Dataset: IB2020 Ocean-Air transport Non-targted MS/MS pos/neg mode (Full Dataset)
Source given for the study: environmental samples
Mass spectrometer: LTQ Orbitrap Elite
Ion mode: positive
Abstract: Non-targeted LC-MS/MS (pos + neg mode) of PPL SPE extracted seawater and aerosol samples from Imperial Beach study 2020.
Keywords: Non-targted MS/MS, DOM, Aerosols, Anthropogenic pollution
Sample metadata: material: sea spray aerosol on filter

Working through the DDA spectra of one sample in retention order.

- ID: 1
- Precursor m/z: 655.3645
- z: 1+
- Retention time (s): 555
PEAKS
- 623.338 (999) C31H52NaO11+ (CH4O lost)
- 435.233 (423) C22H36NaO7+
- 655.362 (232) precursor
- 437.212 (205) C21H34NaO8+
- 343.132 (123) C23H19O3+
- 211.094 (117) C9H16NaO4+
- 467.260 (104) C23H40NaO8+
- 227.126 (67) C12H19O4+
- 413.252 (58) C22H37O7+
- 335.219 (56)
- 189.111 (52) C9H17O4+
- 209.115 (44) C10H18NaO3+
- 109.101 (42) C8H13+
- 241.140 (31)
- 125.095 (28)
- 149.056 (27)
- 121.102 (26)
- 171.116 (26)
ID: Likely formula C32H56O12 ([M+Na]+, ion C32H56NaO12+). (p = 0.96)

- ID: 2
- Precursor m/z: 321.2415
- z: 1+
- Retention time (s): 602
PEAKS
- 303.231 (999) C20H31O2+ (H2O lost)
- 163.148 (970) C12H19+
- 321.240 (317) precursor
- 243.210 (260) C18H27+ (C2H6O3 lost)
- 203.178 (249) C15H23+
- 149.132 (193) C11H17+
- 157.085 (180) C8H13O3+
- 189.163 (160) C14H21+
- 95.085 (117) C7H11+
- 109.101 (115) C8H13+
- 183.101 (96) C10H15O3+
- 147.116 (95) C11H15+
- 285.220 (89) C20H29O+ (2 H2O lost)
- 119.085 (83) C9H11+
- 247.169 (81) C16H23O2+ (C4H10O lost)
- 113.096 (80) C7H13O+
- 233.152 (78) C15H21O2+ (C5H12O lost)
- 137.096 (71) C9H13O+
ID: Likely formula C20H32O3 ([M+H]+, ion C20H33O3+). Likely class: Prenol lipids. (p = 0.93).
Ranked candidates for C20H32O3 [M+H]+: Grindelic acid, CC1=CCC2C(C)(C)CCCC2(C)C12CCC(C)(CC(=O)O)O2 (39%) | not listed (61%)

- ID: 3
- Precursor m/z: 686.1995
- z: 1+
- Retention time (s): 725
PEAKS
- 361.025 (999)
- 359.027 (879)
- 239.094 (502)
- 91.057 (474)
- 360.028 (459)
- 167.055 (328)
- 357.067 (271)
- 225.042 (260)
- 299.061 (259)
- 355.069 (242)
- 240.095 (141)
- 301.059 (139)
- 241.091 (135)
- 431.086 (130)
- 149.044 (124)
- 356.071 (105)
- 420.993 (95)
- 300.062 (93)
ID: Unknown.

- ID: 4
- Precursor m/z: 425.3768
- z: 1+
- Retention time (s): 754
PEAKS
- 109.101 (999) C8H13+
- 407.364 (979)
- 95.085 (838) C7H11+
- 81.069 (725) C6H9+
- 147.115 (715) C11H15+
- 149.132 (690) C11H17+
- 229.195 (655)
- 365.196 (631)
- 177.163 (615) C13H21+
- 163.147 (604) C12H19+
- 137.095 (536) C9H13O+
- 135.116 (529) C10H15+
- 191.179 (504) C14H23+
- 357.145 (486)
- 203.178 (464) C15H23+
- 133.100 (430) C10H13+
- 193.158 (372) C13H21O+
- 161.132 (370) C12H17+
ID: The ion is C30H49O+. (p = 1.00).
Ranked candidates for C30H48O [M+H]+: Lupenone, C=C(C)C1CCC2(C)CCC3(C)C(CCC4C5(C)CCC(=O)C(C)(C)C5CCC43C)C12 (19%) | CC1=CCCC2C1(C)CCC1C2(C=O)CCC2(C)C3CCC(C(C)C)C3(C)CCC12C (3%) | not listed (78%)
